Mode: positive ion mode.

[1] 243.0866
155.0705 = 100 [C8H11O3+ (loss of C3H4O3)]; 140.0472 = 60 [C7H8O3+•]; 181.0498 = 58 [C9H9O4+ (loss of C2H6O2)]; 193.0500 = 27 [C10H9O4+ (loss of CH6O2)]; 207.0656 = 24 [C11H11O4+ (loss of 2 H2O)]; 225.0759 = 21 [C11H13O5+ (loss of H2O)]; 165.0549 = 18 [C9H9O3+ (loss of C2H6O3)]; 137.0601 = 17 [C8H9O2+ (loss of C3H6O4)]; 123.0443 = 16 [C7H7O2+ (loss of C4H8O4)]; 198.1130 = 15; 179.0705 = 14 [C10H11O3+ (loss of CH2O2 + H2O)]; 243.0865 = 12 [precursor]; 195.0656 = 12 [C10H11O4+ (loss of CH4O2)]; 133.0286 = 9 [C8H5O2+ (loss of C3H10O4)]; 109.0649 = 9 [C7H9O+ (loss of C4H6O5)]; 156.0737 = 9; 61.0289 = 8 [C2H5O2+ (loss of C9H10O4)]; 180.0419 = 8; 197.0813 = 8 [C10H13O4+ (loss of CH2O2)]; 226.1076 = 8; 144.1022 = 8; 95.0492 = 7 [C6H7O+ (loss of C5H8O5)]; 91.0543 = 6 [C7H7+ (loss of C4H8O6)]; 182.0531 = 6; 121.0650 = 5 [C8H9O+ (loss of C3H6O5)]; 119.0494 = 4 [C8H7O+ (loss of C3H8O5)]; 147.0443 = 4; 141.0506 = 4
Ion C11H15O6+, likely [M+H]+ of C11H14O6; structure open. Likely class: Organooxygen compounds. (p = 0.97). RT 1.4 min.
Ranked candidates for C11H14O6 [M+H]+: 48% 2,3-dihydroxy-1-(4-hydroxy-3,5-dimethoxyphenyl)propan-1-one, COc1cc(C(=O)C(O)CO)cc(OC)c1O; 4% methyl 2-hydroxy-2-(4-hydroxy-3,5-dimethoxyphenyl)acetate, COC(=O)C(O)c1cc(OC)c(O)c(OC)c1; 48% not listed

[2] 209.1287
209.1288 = 100 [precursor]; 96.0444 = 18 [C5H6NO+ (loss of C6H11NO)]; 147.0919 = 8 [C9H11N2+ (loss of C2H6O2)]; 155.1067 = 8 [C9H15O2+ (loss of C2H2N2)]; 190.1231 = 6; 109.0762 = 6 [C6H9N2+ (loss of C5H8O2)]; 149.0598 = 5 [C9H9O2+ (loss of C2H8N2)]; 95.0604 = 4 [C5H7N2+ (loss of C6H10O2)]; 191.0706 = 3; 191.1181 = 3 [C11H15N2O+ (loss of H2O)]; 192.1024 = 3 [C11H14NO2+ (loss of NH3)]; 55.0547 = 2 [C4H7+ (loss of C7H10N2O2)]; 101.0598 = 2 [C5H9O2+ (loss of C6H8N2)]; 163.0753 = 2 [C10H11O2+ (loss of CH6N2)]; 69.0702 = 2 [C5H9+ (loss of C6H8N2O2)]; 154.0865 = 2 [C8H12NO2+ (loss of C3H5N)]; 87.0441 = 2 [C4H7O2+ (loss of C7H10N2)]; 191.1264 = 2; 105.0336 = 2 [C7H5O+ (loss of C4H12N2O)]; 151.0393 = 2; 135.0919 = 1 [C8H11N2+ (loss of C3H6O2)]; 109.0650 = 1 [C7H9O+ (loss of C4H8N2O)]; 123.0806 = 1 [C8H11O+ (loss of C3H6N2O)]; 177.0549 = 1; 156.1103 = 1; 164.0708 = 1 [C9H10NO2+ (loss of C2H7N)]; 164.1072 = 1 [C10H14NO+ (loss of CH3NO)]; 165.1024 = 1 [C9H13N2O+ (loss of C2H4O)]
Ion formula C11H17N2O2+; adduct and structure open. (p = 0.94). RT 1.4 min.

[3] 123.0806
123.0807 = 100 [precursor]; 95.0856 = 34 [C7H11+ (loss of CO)]; 67.0546 = 26 [C5H7+ (loss of C3H4O)]; 96.0445 = 19; 79.0544 = 13 [C6H7+ (loss of C2H4O)]; 81.0701 = 10 [C6H9+ (loss of C2H2O)]; 105.0702 = 10 [C8H9+ (loss of H2O)]; 93.0700 = 8 [C7H9+ (loss of CH2O)]; 80.0497 = 8; 112.0394 = 7; 96.0807 = 5; 95.0492 = 4 [C6H7O+ (loss of C2H4)]; 107.0606 = 4; 89.0596 = 3; 100.0244 = 3; 82.0653 = 2; 69.0340 = 2 [C4H5O+ (loss of C4H6)]; 68.0499 = 2; 70.0128 = 2; 96.0890 = 2; 106.0293 = 2; 61.9113 = 2; 55.0549 = 2 [C4H7+ (loss of C4H4O)]; 92.0921 = 2; 81.0574 = 2; 50.0734 = 1
Ion formula C8H11O+; adduct and structure open. (p = 0.99). RT 1.4 min.

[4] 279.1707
279.1705 = 100 [precursor]; 166.0865 = 23 [C9H12NO2+ (loss of C6H11NO)]; 233.1652 = 18 [C14H21N2O+ (loss of CH2O2)]; 121.0888 = 5 [C8H11N+•]; 81.0338 = 3 [C5H5O+ (loss of C10H18N2O2)]; 149.0237 = 3 [C8H5O3+ (loss of C7H18N2)]; 165.1028 = 3 [C9H13N2O+ (loss of C6H10O2)]; 120.0809 = 2 [C8H10N+ (loss of C7H13NO3)]; 234.1124 = 2 [C13H16NO3+ (loss of C2H7N)]; 262.1069 = 2; 234.1684 = 2; 179.0820 = 2 [C9H11N2O2+ (loss of C6H12O)]; 101.0598 = 2 [C5H9O2+ (loss of C10H14N2O)]; 148.0760 = 2 [C9H10NO+ (loss of C6H13NO2)]; 55.0548 = 2 [C4H7+]; 167.0895 = 2; 216.1023 = 2 [C13H14NO2+ (loss of C2H9NO)]; 163.1230 = 1 [C10H15N2+ (loss of C5H8O3)]; 245.0808 = 1; 262.1188 = 1; 71.0495 = 1 [C4H7O+]; 125.0961 = 1 [C8H13O+ (loss of C7H10N2O2)]; 70.0655 = 1 [C4H8N+]; 87.0444 = 1 [C4H7O2+ (loss of C11H16N2O)]; 178.0864 = 1 [C10H12NO2+ (loss of C5H11NO)]; 124.9801 = 1; 110.0421 = 1; 107.0495 = 1 [C7H7O+ (loss of C8H16N2O2)]
Ion C15H23N2O3+, likely [M+H]+ of C15H22N2O3; structure open. Likely class: Carboxylic acids and derivatives. (p = 0.82). RT 1.4 min.

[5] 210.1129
210.1129 = 100 [precursor]; 96.0445 = 64 [C5H6NO+ (loss of C6H10O2)]; 149.0599 = 15 [C9H9O2+ (loss of C2H7NO)]; 105.0336 = 9 [C7H5O+ (loss of C4H11NO2)]; 69.0703 = 7 [C5H9+ (loss of C6H7NO3)]; 165.1023 = 5; 59.0496 = 4 [C3H7O+ (loss of C8H9NO2)]; 182.1178 = 4 [C10H16NO2+ (loss of CO)]; 97.0480 = 3; 192.1027 = 3 [C11H14NO2+ (loss of H2O)]; 87.0441 = 3 [C4H7O2+ (loss of C7H9NO)]; 73.0651 = 3 [C4H9O+ (loss of C7H7NO2)]; 193.0863 = 2; 103.0754 = 2; 89.0598 = 2; 193.0977 = 2; 95.0856 = 2; 109.0649 = 2; 95.0492 = 2; 151.0755 = 2; 164.0707 = 2; 99.0441 = 2; 137.0602 = 2; 164.1071 = 2; 105.0700 = 2; 175.0967 = 2; 55.0547 = 2; 110.0603 = 2
Ion formula C11H16NO3+; adduct and structure open. (p = 0.96). RT 1.5 min.
Ranked candidates for C11H15NO3 [M+H]+: 21% N,N-bis(2-hydroxyethyl)benzamide, O=C(c1ccccc1)N(CCO)CCO; 79% not listed

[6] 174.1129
156.1022 = 100 [C8H14NO2+ (loss of H2O)]; 137.0602 = 20; 114.0916 = 20 [C6H12NO+ (loss of C2H4O2)]; 97.0650 = 14 [C6H9O+ (loss of C2H7NO2)]; 109.0650 = 14 [C7H9O+ (loss of CH7NO2)]; 81.0701 = 11 [C6H9+ (loss of C2H7NO3)]; 139.0758 = 10 [C8H11O2+ (loss of H2O + NH3)]; 157.1056 = 10; 69.0703 = 9 [C5H9+ (loss of C3H7NO3)]; 174.1129 = 9 [precursor]; 156.1385 = 8; 95.0856 = 8 [C7H11+ (loss of CH5NO3)]; 138.0634 = 7; 111.0442 = 7 [C6H7O2+ (loss of C2H9NO)]; 127.0757 = 6 [C7H11O2+ (loss of CH5NO)]; 111.0806 = 5 [C7H11O+ (loss of CH5NO2)]; 141.0913 = 5; 93.0700 = 5 [C7H9+ (loss of CH7NO3)]; 87.0442 = 5 [C4H7O2+ (loss of C4H9NO)]; 138.0916 = 5 [C8H12NO+ (loss of 2 H2O)]; 110.0684 = 5; 130.0656 = 4; 155.0706 = 4; 110.0604 = 4; 67.0547 = 3; 146.0604 = 3; 86.0966 = 3; 110.0967 = 3
Ion formula C8H16NO3+; adduct and structure open. (p = 0.94). RT 1.5 min.

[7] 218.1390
85.0649 = 100 [C5H9O+ (loss of C5H11NO3)]; 144.0812 = 77; 167.1070 = 74; 102.0915 = 68 [C5H12NO+ (loss of C5H8O3)]; 148.0971 = 66 [C6H14NO3+ (loss of C4H6O)]; 137.0599 = 62 [C8H9O2+ (loss of C2H11NO2)]; 183.1021 = 50 [C10H15O3+ (loss of H2O + NH3)]; 165.0913 = 47 [C10H13O2+ (loss of 2 H2O + NH3)]; 55.0184 = 37 [C3H3O+ (loss of C7H17NO3)]; 100.0757 = 35 [C5H10NO+ (loss of C5H10O3)]; 84.0809 = 32 [C5H10N+ (loss of C5H10O4)]; 109.0649 = 30 [C7H9O+ (loss of C3H11NO3)]; 172.1334 = 30 [C9H18NO2+ (loss of CH2O2)]; 155.0703 = 29 [C8H11O3+ (loss of C2H9NO)]; 87.0442 = 28 [C4H7O2+ (loss of C6H13NO2)]; 172.1123 = 28; 90.0551 = 27 [C3H8NO2+ (loss of C7H12O2)]; 201.1028 = 26; 155.1069 = 25 [C9H15O2+ (loss of CH5NO2)]; 72.0811 = 25 [C4H10N+ (loss of C6H10O4)]; 134.0452 = 23 [C4H8NO4+ (loss of C6H12)]; 111.0807 = 23 [C7H11O+ (loss of C3H9NO3)]; 95.0856 = 22 [C7H11+ (loss of C3H9NO4)]; 125.0965 = 22 [C8H13O+ (loss of C2H7NO3)]; 97.0650 = 21 [C6H9O+ (loss of C4H11NO3)]; 107.0856 = 21 [C8H11+ (loss of C2H9NO4)]; 119.0608 = 20; 120.0812 = 20 [C8H10N+ (loss of C2H10O4)]
Ion formula C10H20NO4+; adduct and structure open. (p = 1.00). RT 1.5 min.

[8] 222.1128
222.1127 = 100 [precursor]; 122.0967 = 69 [C8H12N+ (loss of C4H4O3)]; 119.0494 = 45 [C8H7O+ (loss of C4H9NO2)]; 58.0656 = 36 [C3H8N+ (loss of C9H8O3)]; 178.1230 = 36 [C11H16NO+ (loss of CO2)]; 101.0599 = 23 [C5H9O2+ (loss of C7H7NO)]; 165.0548 = 21 [C9H9O3+ (loss of C3H7N)]; 93.0700 = 14 [C7H9+ (loss of C5H7NO3)]; 91.0544 = 13 [C7H7+ (loss of C5H9NO3)]; 121.0650 = 12 [C8H9O+ (loss of C4H7NO2)]; 55.0548 = 12 [C4H7+ (loss of C8H9NO3)]; 163.0391 = 12 [C9H7O3+ (loss of C3H9N)]; 135.0443 = 9 [C8H7O2+ (loss of C4H9NO)]; 73.0287 = 8 [C3H5O2+ (loss of C9H11NO)]; 117.0548 = 7 [C5H9O3+ (loss of C7H7N)]; 110.0603 = 7 [C6H8NO+ (loss of C6H8O2)]; 155.9749 = 7; 89.0598 = 6; 204.1023 = 6 [C12H14NO2+ (loss of H2O)]; 123.1001 = 6; 59.0497 = 6 [C3H7O+ (loss of C9H9NO2)]; 83.0493 = 5 [C5H7O+ (loss of C7H9NO2)]; 79.0544 = 5 [C6H7+ (loss of C6H9NO3)]; 120.0526 = 5; 177.9571 = 4; 60.0812 = 4 [C3H10N+ (loss of C9H6O3)]; 179.1260 = 4; 177.0911 = 4 [C11H13O2+ (loss of CH3NO)]
Ion formula C12H16NO3+; adduct and structure open. (p = 0.98). RT 1.5 min.

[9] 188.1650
188.1650 = 100 [precursor]; 101.0599 = 35 [C5H9O2+ (loss of C5H13N)]; 100.0758 = 20 [C5H10NO+ (loss of C5H12O)]; 88.1122 = 19 [C5H14N+ (loss of C5H8O2)]; 137.0601 = 16; 173.0811 = 15; 55.0548 = 10 [C4H7+ (loss of C6H15NO2)]; 155.0705 = 9; 170.1542 = 6 [C10H20NO+ (loss of H2O)]; 83.0493 = 5 [C5H7O+ (loss of C5H15NO)]; 162.0551 = 5; 127.0757 = 4; 71.0859 = 4 [C5H11+ (loss of C5H11NO2)]; 81.0701 = 3 [C6H9+ (loss of C4H13NO2)]; 109.0651 = 2; 126.1281 = 2 [C8H16N+ (loss of C2H6O2)]; 120.0810 = 2; 125.0962 = 2 [C8H13O+ (loss of C2H9NO)]; 111.0442 = 2; 59.0496 = 2 [C3H7O+ (loss of C7H15NO)]; 102.0632 = 1; 111.0807 = 1; 93.0700 = 1; 107.0856 = 1; 153.0913 = 1; 97.1013 = 1; 89.1156 = 1; 55.0184 = 1
Ion C10H22NO2+, likely [M+H]+ of C10H21NO2; structure open. (p = 0.99). RT 1.6 min.
Ranked candidates for C10H21NO2 [M+H]+: 6% 5-(3-methylbutylamino)pentanoic acid, CC(C)CCNCCCCC(=O)O; 4% 5-(pentylamino)pentanoic acid, CCCCCNCCCCC(=O)O; 90% not listed

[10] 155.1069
97.0649 = 100 [C6H9O+ (loss of C3H6O)]; 155.1069 = 92 [precursor]; 95.0856 = 64 [C7H11+ (loss of C2H4O2)]; 99.0442 = 51 [C5H7O2+ (loss of C4H8)]; 109.0650 = 37 [C7H9O+ (loss of C2H6O)]; 95.0492 = 34 [C6H7O+ (loss of C3H8O)]; 81.0701 = 32 [C6H9+ (loss of C3H6O2)]; 111.0442 = 29 [C6H7O2+ (loss of C3H8)]; 137.0965 = 21 [C9H13O+ (loss of H2O)]; 71.0495 = 20 [C4H7O+ (loss of C5H8O)]; 109.1014 = 19 [C8H13+ (loss of CH2O2)]; 93.0700 = 19 [C7H9+ (loss of C2H6O2)]; 67.0546 = 15 [C5H7+ (loss of C4H8O2)]; 69.0703 = 14 [C5H9+ (loss of C4H6O2)]; 110.0602 = 12; 113.9640 = 12; 137.0602 = 11; 111.0807 = 11 [C7H11O+ (loss of C2H4O)]; 85.0649 = 11 [C5H9O+ (loss of C4H6O)]; 98.0682 = 10; 79.0545 = 10 [C6H7+ (loss of C3H8O2)]; 139.0756 = 9 [C8H11O2+ (loss of CH4)]; 83.0494 = 8 [C5H7O+ (loss of C4H8O)]; 127.0756 = 7 [C7H11O2+ (loss of C2H4)]; 86.0967 = 7; 112.1123 = 6; 138.0918 = 6; 136.0396 = 6
Ion formula C9H15O2+; adduct and structure open. (p = 1.00). RT 1.6 min.

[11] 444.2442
155.0705 = 100 [C8H11O3+]; 99.0441 = 17 [C5H7O2+]; 111.0442 = 13 [C6H7O2+]; 127.0393 = 12 [C6H7O3+]; 156.0736 = 11; 70.0654 = 11; 95.0492 = 11 [C6H7O+]; 173.0809 = 10 [C8H13O4+]; 85.0286 = 10 [C4H5O2+]; 81.0338 = 9 [C5H5O+]; 191.0918 = 9 [C8H15O5+]; 109.0286 = 8 [C6H5O2+]; 159.0654 = 8 [C7H11O4+]; 141.0550 = 7 [C7H9O3+]; 184.0742 = 7; 104.1072 = 7; 84.0811 = 6; 276.8917 = 6; 127.0765 = 6 [C7H11O2+]; 153.1554 = 6; 86.0967 = 5; 217.2373 = 5; 92.1261 = 5; 51.9229 = 4
Ion C18H38NO11+, likely [M+NH4]+ of C18H34O11; structure open. Likely class: Organooxygen compounds. (p = 0.93). RT 1.6 min.
Ranked candidates for C18H34O11 [M+NH4]+: 18% COCC1OC(OC2C(COC)OC(O)C(OC)C2OC)C(OC)C(OC)C1O; 11% COCC1OC(COC)(OC2OC(CO)C(O)C(OC)C2OC)C(OC)C1OC; 4% COCC1OC(OC2C(CO)OC(O)C(OC)C2OC)C(OC)C(OC)C1OC; 67% not listed

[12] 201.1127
99.0442 = 100 [C5H7O2+ (loss of C5H10O2)]; 183.1020 = 51 [C10H15O3+ (loss of H2O)]; 155.1069 = 27 [C9H15O2+ (loss of CH2O2)]; 165.0913 = 26 [C10H13O2+ (loss of 2 H2O)]; 127.0757 = 20 [C7H11O2+ (loss of C3H6O2)]; 123.0807 = 17 [C8H11O+ (loss of C2H6O3)]; 137.0965 = 15 [C9H13O+ (loss of CH2O2 + H2O)]; 95.0856 = 12 [C7H11+ (loss of C3H6O4)]; 141.0914 = 12 [C8H13O2+ (loss of C2H4O2)]; 125.0600 = 10 [C7H9O2+ (loss of C3H8O2)]; 71.0495 = 9 [C4H7O+ (loss of C6H10O3)]; 81.0701 = 6 [C6H9+ (loss of C4H8O4)]; 147.0807 = 6 [C10H11O+ (loss of 3 H2O)]; 100.0474 = 6; 184.1053 = 6; 119.0858 = 5 [C9H11+ (loss of CH6O4)]; 97.0649 = 5 [C6H9O+ (loss of C4H8O3)]; 93.0700 = 5 [C7H9+ (loss of C3H8O4)]; 109.1014 = 4 [C8H13+ (loss of C2H4O4)]; 95.0492 = 4 [C6H7O+ (loss of C4H10O3)]; 109.0650 = 4; 166.0946 = 3; 67.0547 = 3; 70.0655 = 2; 101.0599 = 2; 142.0865 = 2; 131.9746 = 2; 127.0392 = 2
Ion C10H17O4+, likely [M+H]+ of C10H16O4; structure open. (p = 0.91). RT 1.7 min.
Ranked candidates for C10H16O4 [M+H]+: 31% 6,9-dioxo-decanoic acid, CC(=O)CCC(=O)CCCCC(=O)O; 69% not listed

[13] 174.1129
156.1021 = 100 [C8H14NO2+ (loss of H2O)]; 97.0649 = 12 [C6H9O+ (loss of C2H7NO2)]; 174.1130 = 10 [precursor]; 139.0758 = 8 [C8H11O2+ (loss of H2O + NH3)]; 95.0856 = 8 [C7H11+ (loss of CH5NO3)]; 69.0702 = 7 [C5H9+ (loss of C3H7NO3)]; 157.1054 = 7; 138.0916 = 7 [C8H12NO+ (loss of 2 H2O)]; 87.0442 = 6 [C4H7O2+ (loss of C4H9NO)]; 111.0808 = 6 [C7H11O+ (loss of CH5NO2)]; 110.0603 = 4 [C6H8NO+ (loss of C2H8O2)]; 125.0028 = 4; 128.0708 = 4; 100.1122 = 4; 57.0704 = 3; 141.0913 = 3; 86.0966 = 3; 126.0918 = 3; 55.0547 = 3; 83.0858 = 2; 127.0756 = 2; 128.1073 = 2; 82.0654 = 2; 95.0493 = 2; 85.0286 = 2; 67.0547 = 2; 99.0441 = 2; 100.0758 = 2
Ion formula C8H16NO3+; adduct and structure open. (p = 1.00). RT 1.7 min.

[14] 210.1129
210.1129 = 100 [precursor]; 96.0445 = 33 [C5H6NO+ (loss of C6H10O2)]; 149.0600 = 8 [C9H9O2+ (loss of C2H7NO)]; 69.0702 = 5 [C5H9+ (loss of C6H7NO3)]; 105.0338 = 4 [C7H5O+ (loss of C4H11NO2)]; 165.0550 = 4 [C9H9O3+ (loss of C2H7N)]; 73.0287 = 3 [C3H5O2+ (loss of C8H11NO)]; 192.1022 = 3 [C11H14NO2+ (loss of H2O)]; 73.0651 = 2 [C4H9O+ (loss of C7H7NO2)]; 193.0977 = 2; 137.0601 = 2 [C8H9O2+ (loss of C3H7NO)]; 110.0603 = 2 [C6H8NO+ (loss of C5H8O2)]; 87.0442 = 2 [C4H7O2+ (loss of C7H9NO)]; 69.0338 = 2 [C4H5O+ (loss of C7H11NO2)]; 164.1071 = 1 [C10H14NO+ (loss of CH2O2)]; 183.0656 = 1; 97.0479 = 1; 151.0755 = 1 [C9H11O2+ (loss of C2H5NO)]; 166.0863 = 1; 193.0868 = 1; 109.0651 = 1; 151.0392 = 1; 125.0600 = 1; 193.0501 = 1; 193.1343 = 1; 97.0648 = 1; 165.1024 = 1; 147.0806 = 1
Ion formula C11H16NO3+; adduct and structure open. (p = 0.98). RT 1.7 min.

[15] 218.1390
183.1019 = 100 [C10H15O3+ (loss of H2O + NH3)]; 99.0441 = 27 [C5H7O2+ (loss of C5H13NO2)]; 165.0912 = 24 [C10H13O2+ (loss of 2 H2O + NH3)]; 155.1068 = 12 [C9H15O2+ (loss of CH5NO2)]; 184.1053 = 12; 127.0756 = 6 [C7H11O2+ (loss of C3H9NO2)]; 137.0964 = 6 [C9H13O+ (loss of CH7NO3)]; 123.0806 = 6 [C8H11O+ (loss of C2H9NO3)]; 141.0913 = 5 [C8H13O2+ (loss of C2H7NO2)]; 125.0600 = 3; 95.0856 = 3; 166.0945 = 2; 147.0807 = 2; 119.0857 = 2; 93.0699 = 2; 71.0494 = 2; 100.0475 = 1; 156.1101 = 1; 109.1014 = 1; 81.0700 = 1
Ion C10H20NO4+, likely [M+NH4]+ of C10H16O4; structure open. (p = 0.99). RT 1.7 min.
Ranked candidates for C10H16O4 [M+NH4]+: 18% 6,9-dioxo-decanoic acid, CC(=O)CCC(=O)CCCCC(=O)O; 82% not listed

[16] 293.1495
293.1494 = 100 [precursor]; 114.0552 = 24 [C5H8NO2+ (loss of C10H13NO2)]; 176.0709 = 23 [C10H10NO2+ (loss of C5H11NO2)]; 70.0655 = 18 [C4H8N+]; 96.0444 = 14 [C5H6NO+ (loss of C10H15NO3)]; 116.0707 = 12 [C5H10NO2+ (loss of C10H11NO2)]; 71.0494 = 9 [C4H7O+]; 83.0492 = 9 [C5H7O+]; 193.0976 = 8 [C10H13N2O2+ (loss of C5H8O2)]; 136.0759 = 7 [C8H10NO+ (loss of C7H11NO3)]; 101.0598 = 7 [C5H9O2+ (loss of C10H12N2O2)]; 81.0336 = 7 [C5H5O+]; 86.0965 = 5 [C5H12N+]; 152.1072 = 5 [C9H14NO+ (loss of C6H7NO3)]; 275.1394 = 5 [C15H19N2O3+ (loss of H2O)]; 247.1443 = 4 [C14H19N2O2+ (loss of CH2O2)]; 247.1071 = 4 [C13H15N2O3+ (loss of C2H6O)]; 210.1129 = 4 [C11H16NO3+ (loss of C4H5NO)]; 91.8907 = 4; 99.0440 = 4 [C5H7O2+ (loss of C10H14N2O2)]; 117.0740 = 4; 170.0697 = 3 [C7H10N2O3+•]; 84.0811 = 3 [C5H10N+]; 248.1276 = 3 [C14H18NO3+ (loss of CH3NO)]; 111.1279 = 3; 55.0547 = 3 [C4H7+]; 137.0603 = 3 [C8H9O2+ (loss of C7H12N2O2)]; 53.9605 = 3
Ion C15H21N2O4+, likely [M+H]+ of C15H20N2O4; structure open. (p = 0.72). RT 1.7 min.

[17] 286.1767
116.0709 = 100 [C5H10NO2+ (loss of C8H14N2O2)]; 143.1182 = 43 [C7H15N2O+ (loss of C6H9NO3)]; 70.0655 = 17 [C4H8N+]; 86.0966 = 11 [C5H12N+]; 117.0743 = 6; 75.0555 = 5 [C2H7N2O+]; 171.1131 = 5 [C8H15N2O2+ (loss of C5H9NO2)]; 144.1216 = 4; 127.0868 = 3; 88.0758 = 2; 222.1126 = 2; 204.1020 = 2; 91.8910 = 2; 176.1072 = 2; 111.1171 = 2; 69.0703 = 2; 99.0441 = 2; 268.1177 = 2; 269.1507 = 1; 233.0802 = 1; 242.1023 = 1; 109.0649 = 1; 150.0917 = 1; 125.0597 = 1; 123.0807 = 1; 251.1280 = 1; 128.1071 = 1; 81.0337 = 1
Ion C13H24N3O4+, likely [M+H]+ of C13H23N3O4; structure open. Likely class: Carboxylic acids and derivatives. (p = 0.96). RT 1.7 min.
Ranked candidates for C13H23N3O4 [M+H]+: 51% Ala-Val-Pro, CC(N)C(=O)NC(C(=O)N1CCCC1C(=O)O)C(C)C; 4% Val-Ala-Pro, CC(NC(=O)C(N)C(C)C)C(=O)N1CCCC1C(=O)O; 4% CC(C)CC(N)C(=O)NCC(=O)N1CCCC1C(=O)O; 41% not listed

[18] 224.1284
224.1284 = 100 [precursor]; 165.0548 = 27 [C9H9O3+ (loss of C3H9N)]; 93.0700 = 21 [C7H9+ (loss of C5H9NO3)]; 124.0761 = 20 [C7H10NO+ (loss of C5H8O2)]; 121.0650 = 12 [C8H9O+ (loss of C4H9NO2)]; 101.0599 = 9 [C5H9O2+ (loss of C7H9NO)]; 207.0999 = 7; 79.0545 = 7 [C6H7+ (loss of C6H11NO3)]; 58.0656 = 7 [C3H8N+ (loss of C9H10O3)]; 60.0813 = 4 [C3H10N+ (loss of C9H8O3)]; 155.9750 = 4; 206.0818 = 4; 200.9730 = 4; 55.0547 = 4 [C4H7+ (loss of C8H11NO3)]; 91.0543 = 3 [C7H7+ (loss of C5H11NO3)]; 177.9565 = 3; 83.0494 = 3 [C5H7O+ (loss of C7H11NO2)]; 166.0582 = 3; 180.1023 = 3 [C10H14NO2+ (loss of C2H4O)]; 95.0493 = 3 [C6H7O+ (loss of C6H11NO2)]; 119.0495 = 3 [C8H7O+ (loss of C4H11NO2)]; 126.0553 = 3 [C6H8NO2+ (loss of C6H10O)]; 206.1180 = 3 [C12H16NO2+ (loss of H2O)]; 73.0287 = 3 [C3H5O2+ (loss of C9H13NO)]; 149.0962 = 3 [C10H13O+ (loss of C2H5NO2)]; 113.9640 = 3; 208.0974 = 3 [C11H14NO3+ (loss of CH4)]; 207.1386 = 3
Ion formula C12H18NO3+; adduct and structure open. (p = 0.99). RT 1.8 min.

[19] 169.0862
123.0807 = 100 [C8H11O+ (loss of CH2O2)]; 95.0856 = 52 [C7H11+ (loss of C2H2O3)]; 151.0757 = 23 [C9H11O2+ (loss of H2O)]; 81.0701 = 21 [C6H9+ (loss of C3H4O3)]; 109.0650 = 21 [C7H9O+ (loss of C2H4O2)]; 169.0862 = 20 [precursor]; 79.0545 = 18 [C6H7+ (loss of C3H6O3)]; 105.0700 = 15 [C8H9+ (loss of CH2O2 + H2O)]; 125.0601 = 13 [C7H9O2+ (loss of C2H4O)]; 97.0650 = 10 [C6H9O+ (loss of C3H4O2)]; 124.0841 = 9; 111.0444 = 9 [C6H7O2+ (loss of C3H6O)]; 128.0196 = 9; 124.0761 = 7; 67.0546 = 6 [C5H7+ (loss of C4H6O3)]; 141.0552 = 6; 155.0342 = 4; 113.0599 = 4; 109.0286 = 4 [C6H5O2+ (loss of C3H8O)]; 89.0599 = 4; 95.0492 = 4 [C6H7O+ (loss of C3H6O2)]; 55.0184 = 4 [C3H3O+ (loss of C6H10O2)]; 96.0890 = 4; 152.0709 = 3; 146.0302 = 3; 93.0700 = 3 [C7H9+ (loss of C2H4O3)]; 124.1125 = 3; 107.0857 = 2 [C8H11+ (loss of CH2O3)]
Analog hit: Terrein | CCCC1CC(=O)C(=O)C1=O | [M+H]+ | delta +14.0157 | +CH2. Formula C9H12O3, [M+H]+. The formula is firmer than the structure. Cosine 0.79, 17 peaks. RT 1.8 min.

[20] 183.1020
99.0441 = 100 [C5H7O2+ (loss of C5H8O)]; 125.0600 = 71 [C7H9O2+ (loss of C3H6O)]; 165.0912 = 67 [C10H13O2+ (loss of H2O)]; 183.1020 = 54 [precursor]; 137.0964 = 47 [C9H13O+ (loss of CH2O2)]; 123.0807 = 47 [C8H11O+ (loss of C2H4O2)]; 97.0649 = 33 [C6H9O+ (loss of C4H6O2)]; 93.0700 = 30 [C7H9+ (loss of C3H6O3)]; 95.0856 = 28 [C7H11+ (loss of C3H4O3)]; 155.1068 = 26 [C9H15O2+ (loss of CO)]; 113.9639 = 21; 127.0756 = 20 [C7H11O2+ (loss of C3H4O)]; 147.0807 = 17 [C10H11O+ (loss of 2 H2O)]; 105.0700 = 16 [C8H9+ (loss of C2H6O3)]; 119.0858 = 15 [C9H11+ (loss of CH2O2 + H2O)]; 71.0495 = 13 [C4H7O+ (loss of C6H8O2)]; 141.0913 = 13 [C8H13O2+ (loss of C2H2O)]; 81.0701 = 13 [C6H9+ (loss of C4H6O3)]; 109.1014 = 10 [C8H13+ (loss of C2H2O3)]; 166.0946 = 8; 166.0865 = 6; 124.0760 = 6; 126.0633 = 5; 100.0475 = 5; 138.0918 = 5; 138.0997 = 5; 124.0839 = 5; 67.0546 = 4 [C5H7+ (loss of C5H8O3)]
Ion formula C10H15O3+; adduct and structure open. (p = 1.00). RT 1.8 min.

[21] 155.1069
99.0442 = 100 [C5H7O2+ (loss of C4H8)]; 140.0346 = 48; 109.0650 = 43 [C7H9O+ (loss of C2H6O)]; 111.0806 = 41 [C7H11O+ (loss of C2H4O)]; 97.0649 = 41 [C6H9O+ (loss of C3H6O)]; 95.0856 = 40 [C7H11+ (loss of C2H4O2)]; 81.0701 = 30 [C6H9+ (loss of C3H6O2)]; 93.0700 = 28 [C7H9+ (loss of C2H6O2)]; 71.0495 = 28 [C4H7O+ (loss of C5H8O)]; 155.1069 = 22 [precursor]; 95.0492 = 20 [C6H7O+ (loss of C3H8O)]; 112.0395 = 20; 109.1013 = 19 [C8H13+ (loss of CH2O2)]; 67.0546 = 19 [C5H7+ (loss of C4H8O2)]; 69.0702 = 19 [C5H9+ (loss of C4H6O2)]; 137.0966 = 17 [C9H13O+ (loss of H2O)]; 83.0856 = 16 [C6H11+ (loss of C3H4O2)]; 113.9638 = 14; 55.0548 = 12 [C4H7+ (loss of C5H8O2)]; 125.0600 = 11 [C7H9O2+ (loss of C2H6)]; 138.0917 = 11; 139.0757 = 11 [C8H11O2+ (loss of CH4)]; 136.0760 = 11; 110.0603 = 9; 79.0545 = 8 [C6H7+ (loss of C3H8O2)]; 91.0543 = 8 [C7H7+ (loss of C2H8O2)]; 137.0714 = 8; 86.0966 = 8
Ion formula C9H15O2+; adduct and structure open. May be an in-source fragment. (p = 1.00). RT 1.8 min.

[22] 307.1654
307.1654 = 100 [precursor]; 116.0709 = 51 [C5H10NO2+ (loss of C11H13NO2)]; 70.0655 = 28 [C4H8N+]; 114.0552 = 27 [C5H8NO2+ (loss of C11H15NO2)]; 96.0445 = 23 [C5H6NO+]; 97.0649 = 8 [C6H9O+]; 69.0703 = 7 [C5H9+]; 166.1228 = 6 [C10H16NO+ (loss of C6H7NO3)]; 101.0599 = 6 [C5H9O2+]; 110.0603 = 5 [C6H8NO+ (loss of C10H15NO3)]; 212.1289 = 5 [C11H18NO3+ (loss of C5H5NO)]; 227.1643 = 5; 191.1184 = 4 [C11H15N2O+ (loss of C5H8O3)]; 55.0547 = 4 [C4H7+]; 81.0336 = 3 [C5H5O+]; 120.0809 = 3 [C8H10N+ (loss of C8H13NO4)]; 117.0741 = 3; 83.0492 = 3 [C5H7O+]; 211.1056 = 3; 208.0972 = 3 [C11H14NO3+ (loss of C5H9NO)]; 127.1118 = 3 [C8H15O+ (loss of C8H8N2O3)]; 166.0863 = 3 [C9H12NO2+ (loss of C7H11NO2)]; 278.1133 = 3; 86.0965 = 2 [C5H12N+]; 209.1289 = 2 [C11H17N2O2+ (loss of C5H6O2)]; 290.1388 = 2 [C16H20NO4+ (loss of NH3)]; 98.0964 = 2 [C6H12N+]; 188.0708 = 2 [C11H10NO2+ (loss of C5H13NO2)]
Ion formula C16H23N2O4+; adduct and structure open. Likely class: Carboxylic acids and derivatives. (p = 0.94). RT 1.9 min.

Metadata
Source: Homo sapiens
Instrument: Q Exactive
Study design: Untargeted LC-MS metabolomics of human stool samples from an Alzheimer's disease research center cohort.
This injection: material: stool
Title: U19 Stanford ADRC Samples
Tags: metabolomics, stool samples
